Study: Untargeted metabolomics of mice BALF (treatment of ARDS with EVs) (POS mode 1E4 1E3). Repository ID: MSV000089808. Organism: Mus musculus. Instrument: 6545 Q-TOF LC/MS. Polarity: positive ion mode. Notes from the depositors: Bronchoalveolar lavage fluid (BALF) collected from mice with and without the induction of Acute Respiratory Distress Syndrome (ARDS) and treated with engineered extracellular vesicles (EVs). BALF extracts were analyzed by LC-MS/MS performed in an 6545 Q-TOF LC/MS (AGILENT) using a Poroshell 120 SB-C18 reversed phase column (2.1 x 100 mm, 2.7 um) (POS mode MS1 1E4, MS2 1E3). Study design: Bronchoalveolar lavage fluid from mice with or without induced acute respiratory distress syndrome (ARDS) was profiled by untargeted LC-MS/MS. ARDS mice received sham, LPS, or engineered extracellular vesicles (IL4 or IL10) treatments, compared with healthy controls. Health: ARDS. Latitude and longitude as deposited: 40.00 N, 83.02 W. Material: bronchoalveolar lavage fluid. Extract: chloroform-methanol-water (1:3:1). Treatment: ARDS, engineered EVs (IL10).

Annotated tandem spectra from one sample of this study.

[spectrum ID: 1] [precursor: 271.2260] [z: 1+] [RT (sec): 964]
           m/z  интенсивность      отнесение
       83.0862             62
      135.0814             43
      235.2036             46 C16H27O+ (loss of 2 H2O)
      238.9212             63
      239.2073             21
      252.9249             42
      253.2144            864 C16H29O2+ (loss of H2O)
      253.2923             39
      271.2256           1000 C16H31O3+ (precursor)
END
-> Ion formula C16H31O3+; adduct and structure open.
Candidates for C16H30O3 [M+H]+, with the chance of each: 13-hydroxy-13-methyl-oxacyclohexadecan-2-one, CC1(O)CCCCCCCCCCC(=O)OCCC1: 0.14; 8-Oxohexadecanoic acid, CCCCCCCCC(=O)CCCCCCC(=O)O: 0.05; 15-oxo-hexadecanoic acid, CC(=O)CCCCCCCCCCCCCC(=O)O: 0.03; something else: 0.78

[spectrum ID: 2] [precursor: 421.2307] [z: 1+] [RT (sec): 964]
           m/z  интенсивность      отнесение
       57.0704             16
       86.0941             17
      111.1168             29
      119.0855             39
      120.9636             26
      130.1586             22
      141.0886             65   C6H14NaO2+
      146.9814            150   C2H5NaO4P+
      151.0363             19
      203.0417             42
      221.0527             73  C6H15NaO5P+
      221.9651             16
      223.0602             27
      257.0458             21
      266.2841             15
      321.1436            451 C12H27NaO6P+
      325.9308             16
      421.2298           1000 C18H39NaO7P+ (precursor)
END
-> [M+Na]+ of C18H39O7P. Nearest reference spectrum Tri(butoxyethyl)phosphate, CCCCOCCOP(=O)(OCCOCCCC)OCCOCCCC; the fit is partial, so an isomer is as likely.

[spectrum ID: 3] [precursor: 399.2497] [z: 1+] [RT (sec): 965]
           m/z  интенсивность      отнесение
       55.0531            257        C4H7+
       57.0686            776 C4H9+ (piece *CCCC)
       59.0485            130       C3H7O+
       71.0871            144
       83.0862            594
       85.0277            230      C4H5O2+
       98.9836            268       H4O4P+
      101.0947            965 C6H13O+ (piece *CCOCCCC)
      119.0837            265
      143.0077            250
      143.1064            209     C8H15O2+
      144.0739            175
      188.0887            105
      199.0716           1000    C6H16O5P+
      205.0832            148
      299.1604            104 C12H28O6P+ (piece *OP(=O)(OCCOCCCC)OCCOCCCC)
      367.1493            116
      399.2473            154 C18H40O7P+ (precursor)
END
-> [M+H]+ of C18H39O7P: Tri(butoxyethyl)phosphate, CCCCOCCOP(=O)(OCCOCCCC)OCCOCCCC.
Candidates for C18H39O7P [M+H]+, with the chance of each: Tri(butoxyethyl)phosphate, CCCCOCCOP(=O)(OCCOCCCC)OCCOCCCC: 0.90; something else: 0.10

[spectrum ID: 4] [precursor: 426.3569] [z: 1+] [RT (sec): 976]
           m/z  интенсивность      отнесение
       57.0706             49        C4H9+
       60.0806            147      C3H10N+
       71.0870             32
       81.0676             31
       83.0842             61       C6H11+
       85.0279            854      C4H5O2+
       85.1038             71
       87.0618             29
       97.0452             36
       97.1002            105       C7H13+
       99.0620             70
      144.0597             33
      247.2394             42      C18H31+
      265.2523             49     C18H33O+
      283.2767             47
      342.3154             30
      367.2829             68 C22H39O4+ (loss of C3H9N)
      426.3564           1000 C25H48NO4+ (precursor)
END
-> [M+H]+ of CAR 18:1, C25H47NO4 (rule-based lipid annotation).

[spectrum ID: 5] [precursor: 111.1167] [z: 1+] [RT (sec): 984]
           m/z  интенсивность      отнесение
       53.0360             80
       55.0523            209
       69.0692           1000 C5H9+ (loss of C3H6)
       69.0865            139
       78.9841             53
END
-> Ion formula C8H15+; adduct and structure open.

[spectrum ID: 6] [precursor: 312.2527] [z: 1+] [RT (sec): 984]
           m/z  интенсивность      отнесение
       57.0695           1000        C4H9+
       71.0288             96
       74.0956            242      C4H12N+
       89.0593            228
       95.0480            130       C6H7O+
      113.1344            100
      121.0631            692
      127.0706             95
      139.0714             67
      147.0784             69
      161.1275            128
      165.0924            216
      183.1013            472    C10H15O3+
      195.1686             83
      246.9165             96
      263.1988             75 C17H27O2+ (loss of CH7NO)
      266.1509             91
      270.9302            107
END
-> Ion formula C18H34NO3+; adduct and structure open.

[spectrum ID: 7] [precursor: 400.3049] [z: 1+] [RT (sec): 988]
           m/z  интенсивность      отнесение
       57.0690            673        C4H9+
       60.0801             75
       89.0590            480
       90.0608             52
      121.0642            429       C8H9O+
      133.0859            298
      149.0946             62     C10H13O+
      165.0896            462    C10H13O2+
      177.1103             73
      183.1001             96    C10H15O3+
      209.1149            125    C12H17O3+
      233.1910             68
      234.1948             48
      271.1529           1000    C14H23O5+
      277.2115            110
      278.2235             51
      355.3782             48
      400.3031             64 C22H42NO5+ (precursor)
END
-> Ion formula C22H42NO5+; adduct and structure open.

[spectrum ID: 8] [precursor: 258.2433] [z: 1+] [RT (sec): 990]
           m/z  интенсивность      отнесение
       57.0704            119        C4H9+
       62.0589            533      C2H8NO+
       71.0836            179
       72.0442            169      C3H6NO+
       75.0989             52
       86.0604             99      C4H8NO+
       96.0256             29
       99.0633             61
      154.9691             34
      159.1914            131
      212.2316             42
      230.2468           1000 C14H32NO+ (loss of CO)
      240.2314            441 C15H30NO+ (loss of H2O)
      258.2434            574 C15H32NO2+ (precursor)
END
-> [M+H]+ of NAE 13:0, C15H31NO2 (rule-based lipid annotation).

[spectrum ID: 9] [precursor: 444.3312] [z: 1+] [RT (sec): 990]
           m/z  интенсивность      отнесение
       57.0701            463        C4H9+
       89.0598            347
      119.0469             39
      121.0641            202       C8H9O+
      131.0540             51
      133.0846            375
      165.0905            414    C10H13O2+
      177.1134             59
      177.1245             42
      191.1107             47
      209.1185            364    C15H15N+•
      233.1865            150
      271.1548             44
      277.2161            267
      315.1796           1000    C16H27O6+
      321.2388             62
      427.2998            143
      444.3358             81
END
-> Ion formula C24H46NO6+; adduct and structure open.

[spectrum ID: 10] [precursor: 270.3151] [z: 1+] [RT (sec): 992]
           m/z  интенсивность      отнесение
       57.0698            977        C4H9+
       71.0845            424       C5H11+
       85.1013            290       C6H13+
       89.0577             51
       95.0850             82
       96.0870             24
      110.9734             38
      111.0812             52
      113.1336             73
      217.1912             37
      270.3155           1000 C18H40N+ (precursor)
END
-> Ion formula C18H40N+; adduct and structure open. Class: Organonitrogen compounds.

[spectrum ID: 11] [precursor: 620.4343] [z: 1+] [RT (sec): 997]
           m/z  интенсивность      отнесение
       57.0688            798        C4H9+
       89.0607            623
       91.0764            106
      131.0691             89     C6H11O3+
      133.0854           1000     C6H13O3+
      147.0796            100     C10H11O+
      177.1105            477     C8H17O4+
      209.1150            197    C12H17O3+
      221.1349            180
      233.1857            146
      235.1347            110    C17H17N+•
      270.3140            138     C18H40N+
      277.2146            323    C18H29O2+
      303.2293            141    C20H31O2+
      309.1900             89    C14H29O7+
      515.3567            104    C28H51O8+
      603.4100            250 C32H59O10+ (loss of NH3)
      620.4295            195 C32H62NO10+ (precursor)
END
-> Likely formula C32H58O10 ([M+NH4]+, ion C32H62NO10+).
Candidates for C32H58O10 [M+NH4]+, with the chance of each: Igepal CA, CC(C)(C)CC(C)(C)c1ccc(OCCOCCOCCOCCOCCOCCOCCOCCOCCO)cc1: 0.48; CCCCCCCCc1ccc(OCCOCCOCCOCCOCCOCCOCCOCCOCCO)cc1: 0.10; something else: 0.42

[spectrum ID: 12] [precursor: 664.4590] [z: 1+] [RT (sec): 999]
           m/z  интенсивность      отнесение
       57.0687            485        C4H9+
       87.0451            211
       89.0597           1000      C4H9O2+
      131.0670            139
      133.0842            322
      135.0791             81      C9H11O+
      147.0803            176     C10H11O+
      177.1116            477     C8H17O4+
      185.0713            118
      193.1082             90
      233.1926             84
      253.1400            143
      265.1622            136    C12H25O6+
      277.2139            349    C18H29O2+
      378.1087             82
      535.3041             90
      647.4224             90
      664.4609            406 C34H66NO11+ (precursor)
END
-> Likely formula C34H62O11 ([M+NH4]+, ion C34H66NO11+).
Candidates for C34H62O11 [M+NH4]+, with the chance of each: Oxtoxynol-10, CC(C)(C)CC(C)(C)c1ccc(OCCOCCOCCOCCOCCOCCOCCOCCOCCOCCO)cc1: 0.48; CCCCCCCCc1ccc(OCCOCCOCCOCCOCCOCCOCCOCCOCCOCCO)cc1: 0.10; something else: 0.42

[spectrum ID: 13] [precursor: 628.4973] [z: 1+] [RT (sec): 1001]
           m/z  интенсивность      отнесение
       57.0681             67
       59.0467             54
       71.0470             61
       71.0863            159
       73.0474             74
       80.9476             75
       85.1000            136       C6H13+
       87.0437             76      C4H7O2+
       89.0592           1000      C4H9O2+
      115.0737             66
      117.0903             92     C6H13O2+
      133.0859            583     C6H13O3+
      135.1024             64
      177.1104            281     C8H17O4+
      221.1362             58    C10H21O5+
      285.2768             91    C18H37O2+
      415.2475             69
      611.4818             64
END
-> Likely formula C32H66O10 ([M+NH4]+, ion C32H70NO10+).
Candidates for C32H66O10 [M+NH4]+, with the chance of each: CCCCCCCCCCCCCCOCCOCCOCCOCCOCCOCCOCCOCCOCCO: 0.50; something else: 0.50

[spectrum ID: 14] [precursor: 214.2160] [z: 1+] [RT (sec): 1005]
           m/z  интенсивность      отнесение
       55.0517             32
       57.0694            712        C4H9+
       60.0440             63      C2H6NO+
       71.0851            295       C5H11+
       85.1000             56       C6H13+
      144.1346             18
      182.9654             25
      214.2162           1000 C13H28NO+ (precursor)
END
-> Ion formula C13H28NO+; adduct and structure open.

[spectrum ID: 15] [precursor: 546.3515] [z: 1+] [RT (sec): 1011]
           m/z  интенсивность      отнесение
       85.0997             24       C6H13+
       86.0955            145      C5H12N+
       89.0598             36
      104.1068            738     C5H14NO+
      105.0699             47
      146.9803            131   C2H5NaO4P+
      307.1482             27
      341.3065             29
      377.2577             21
      487.2777           1000 C23H45NaO7P+ (loss of C3H9N)
      488.2739             21
      546.3519            314 C26H54NNaO7P+ (precursor)
END
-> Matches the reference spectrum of LPC 18:0: C26H54NO7P, ion [M+Na]+. The spectrum gives chain length, not branching or attachment site.

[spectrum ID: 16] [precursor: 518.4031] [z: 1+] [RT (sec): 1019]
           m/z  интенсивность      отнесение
       57.0694            883        C4H9+
       80.9634             21
       85.1005             42       C6H13+
       87.0989             31
       99.1175            154
      104.1055             34
      113.1294             21
      127.1111             34
      245.1734             31
      357.2624           1000    C20H37O5+
      371.2785            241    C21H39O5+
      372.2862             25
      459.2404             75
      483.3671            101 C28H51O6+ (loss of H2O + NH3)
END
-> Likely formula C28H52O7 ([M+NH4]+, ion C28H56NO7+).
Candidates for C28H52O7 [M+NH4]+, with the chance of each: CCCCC(CC)C(=O)OCC(CO)(COC(=O)C(CC)CCC)COC(=O)C(CC)CCCC (in silico): 0.16; CCCCC(CC)C(=O)OCC(O)C(COC(=O)C(CC)CCCC)OC(=O)C(CC)CCCC: 0.07; something else: 0.77

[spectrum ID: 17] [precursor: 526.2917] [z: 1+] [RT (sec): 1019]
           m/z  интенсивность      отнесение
       67.0550             46
       79.0537             70        C6H7+
       87.0993             31
       93.0662             35
       95.0853             37
      100.1106             53      C6H14N+
      104.1056            130     C5H14NO+
      105.0700             32
      105.1092             35
      106.1176             43
      119.0835             40
      121.0995             35
      175.1131             31
      184.0728            333   C5H15NO4P+
      185.0776            141
      186.0772             58
      385.2728           1000    C25H37O3+
      508.3564             63
END
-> Ion formula C27H45NO7P+; adduct and structure open. Class: Glycerophospholipids.

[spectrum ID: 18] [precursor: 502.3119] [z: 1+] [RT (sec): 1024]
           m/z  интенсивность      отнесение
       57.0696            185        C4H9+
       58.0738             52
       69.0332             57       C4H5O+
       69.0702             46        C5H9+
       73.0646             39
       85.0650            189       C5H9O+
       91.0520             40
       99.1171             54       C7H15+
      111.0800             74      C7H11O+
      133.1010           1000      C10H13+
      149.0950            300     C10H13O+
      153.0907            177     C9H13O2+
      171.1011            279     C9H15O3+
      189.1127            226   C12H15NO+•
      357.2601             53    C20H37O5+
      358.2675             99
      361.2739            121
      372.2830             40
END
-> Ion formula C29H44NO6+; adduct and structure open.

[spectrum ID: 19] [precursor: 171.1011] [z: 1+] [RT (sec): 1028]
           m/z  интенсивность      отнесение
       55.0178            421       C3H3O+
       55.0543           1000        C4H7+
       57.0695            962        C4H9+
       67.0528            289
       71.0484            205       C4H7O+
       73.0275            580 C3H5O2+ (loss of C6H10O)
       79.0539            991 C6H7+ (loss of C3H8O3)
       81.0694            597 C6H9+ (loss of C3H6O3)
       83.0508            357
       85.0276            433 C4H5O2+ (loss of C5H10O)
       93.0670            360
       95.0452            296
       99.0770            470
      109.0637            325 C7H9O+ (loss of C2H6O2)
      135.0185            364
      142.0276            340
      153.0564            321
      153.0897            396 C9H13O2+ (loss of H2O)
END
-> Ion formula C9H15O3+; adduct and structure open.

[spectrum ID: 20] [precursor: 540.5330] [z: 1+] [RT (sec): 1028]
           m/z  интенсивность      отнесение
       88.0762             14     C4H10NO+
       89.0565             22
      102.0935             16
      111.0776             13
      112.1192             12
      133.0867             32
      185.1157             25    C10H17O3+
      210.1103             13
      239.1761             24
      256.2629            157    C16H34NO+
      274.2687             19
      311.2939            129    C20H39O2+
      312.2935             11
      329.2753             18
      368.1967             13
      418.0402             14
      428.2563             16
      540.5331           1000 C34H70NO3+ (precursor)
END
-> Ion formula C34H70NO3+; adduct and structure open.

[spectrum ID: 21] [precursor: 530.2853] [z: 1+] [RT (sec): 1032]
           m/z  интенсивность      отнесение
       57.0336            312       C3H5O+
       67.0543             79        C5H7+
       81.0666             77
      103.0386           1000      C4H7O3+
      109.1011             73       C8H13+
      131.0867            108
      133.1012            962      C10H13+
      145.1025             81
      149.0954            210     C10H13O+
      157.0496            130      C7H9O4+
      157.1020            155
      161.1315             99      C12H17+
      171.1008            216     C9H15O3+
      175.1464             80      C13H19+
      189.1109            201     C9H17O4+
      203.1779            183      C15H23+
      269.2229            105
      389.2655            728    C24H37O4+
END
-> Ion formula C26H45NO8P+; adduct and structure open.

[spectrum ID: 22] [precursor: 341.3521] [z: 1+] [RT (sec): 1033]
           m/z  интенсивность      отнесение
       57.0690            160        C4H9+
       74.0974             30
      100.0757             39
      130.1582           1000      C8H20N+
      156.1382             65     C9H18NO+
      295.1941             87
      341.3545            272 C21H45N2O+ (precursor)
END
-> Likely formula C21H44N2O ([M+H]+, ion C21H45N2O+).
Candidates for C21H44N2O [M+H]+, with the chance of each: 1,1-dibutyl-3-dodecylurea, CCCCCCCCCCCCNC(=O)N(CCCC)CCCC: 0.48; something else: 0.52

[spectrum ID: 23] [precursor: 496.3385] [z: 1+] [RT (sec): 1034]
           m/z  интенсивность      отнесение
       86.0964             25
       89.0579             53
      104.1055            153     C5H14NO+
      184.0729           1000   C5H15NO4P+
      478.3272             48 C24H49NO6P+ (loss of H2O)
      496.3369            146 C24H51NO7P+ (precursor)
END
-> [M+H]+ of LPC 16:0, C24H50NO7P (rule-based lipid annotation).

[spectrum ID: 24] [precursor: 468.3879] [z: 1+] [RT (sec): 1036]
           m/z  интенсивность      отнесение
       57.0204             52
       58.0651            599
       61.0108             73
       71.0862             90
       89.0593           1000
       97.0474             61
      115.0557            147
      133.0850            734
      134.0887             55
      177.1117            534
      281.2684            117
      283.1747            523    C12H27O7+
      294.1476             46
      299.2747            130
      329.1668             45
      355.3356             56
      400.3943            168
      433.3605             56
END
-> Ion formula C24H54NO7+; adduct and structure open.

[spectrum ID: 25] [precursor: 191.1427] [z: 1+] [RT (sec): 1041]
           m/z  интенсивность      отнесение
       57.0682             46
       91.0528            181        C7H7+
       93.0712             55
      105.0697            105 C8H9+ (loss of C5H10O)
      117.0710             65
      119.0860            135
      121.0639             98 C8H9O+ (loss of C5H10)
      123.0798            266 C8H11O+ (loss of C5H8)
      131.0807             45
      133.1001            241 C10H13+ (loss of C3H6O)
      135.1167            139 C10H15+ (loss of C3H4O)
      145.1060             24
      149.0946             30 C10H13O+ (loss of C3H6)
      151.1107            110 C10H15O+ (loss of C3H4)
      162.1029            103    C11H14O+•
      163.1107            456 C11H15O+ (loss of C2H4)
      175.1095             82
      191.1419           1000 C13H19O+ (precursor)
END
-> Ion formula C13H19O+; adduct and structure open.

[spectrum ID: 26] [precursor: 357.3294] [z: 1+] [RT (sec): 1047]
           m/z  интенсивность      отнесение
       57.0696            285        C4H9+
       59.9878             33
       74.0951             27
       83.0473             50
       85.1011             89       C6H13+
      113.0935             49
      116.0528            235     C5H10NS+
      127.1138             38
      130.1592           1000      C8H20N+
      172.1148            237     C9H18NS+
      228.1767             38
      357.3266            122 C21H45N2S+ (precursor)
END
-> Likely formula C21H44N2S ([M+H]+, ion C21H45N2S+).
Candidates for C21H44N2S [M+H]+, with the chance of each: CCCCCCCCCCCCNC(=S)N(CCCC)CCCC (in silico): 0.22; something else: 0.78

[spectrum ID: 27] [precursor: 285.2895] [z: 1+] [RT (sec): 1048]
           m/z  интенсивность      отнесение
       57.0699            378        C4H9+
       71.0838             94
       74.0958            620      C4H12N+
       81.0686             90        C6H9+
       85.0989             46
      174.1490             62
      186.2229            207
      285.2881           1000 C17H37N2O+ (precursor)
END
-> Likely formula C17H36N2O ([M+H]+, ion C17H37N2O+).
Candidates for C17H36N2O [M+H]+, with the chance of each: 1-butyl-3-dodecylurea, CCCCCCCCCCCCNC(=O)NCCCC: 0.19; something else: 0.81

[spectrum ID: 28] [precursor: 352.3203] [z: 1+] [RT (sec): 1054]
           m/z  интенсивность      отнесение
       57.0695            625        C4H9+
       67.0523            232
       69.0694            276        C5H9+
       81.0695            656        C6H9+
       83.0833            326
       95.0847           1000       C7H11+
      107.0858            131       C8H11+
      109.1004            396       C8H13+
      117.0645            121
      123.1169            378       C9H15+
      137.1335            122
      147.1133            128
      149.0920            140
      173.1316            130      C13H17+
      191.1764            152
      317.2825            415 C22H37O+ (loss of H2O + NH3)
      321.2097            347
      335.2903            396
END
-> Ion formula C22H42NO2+; adduct and structure open.

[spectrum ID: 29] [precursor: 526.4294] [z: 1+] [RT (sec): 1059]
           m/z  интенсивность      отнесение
       58.0655            108
       89.0599           1000
      109.1000             34
      115.0530             34
      130.1554             36
      133.0864            937
      151.0924             74
      159.0814             38
      177.1106            338
      184.0731            271    C9H12O4+•
      185.0775            187
      186.0767             62
      195.1153             34
      221.1380             76
      239.1416             37
      283.1731            106    C12H27O7+
      327.2007            420    C14H31O8+
      429.8228             47
END
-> Likely formula C27H56O8 ([M+NH4]+, ion C27H60NO8+).
Candidates for C27H56O8 [M+NH4]+, with the chance of each: CCCCCCCCCCCCCOCCOCCOCCOCCOCCOCCOCCO: 0.19; CCCCCCCCCCCC(C)OCCOCCOCCOCCOCCOCCOCCO (in silico): 0.10; something else: 0.71
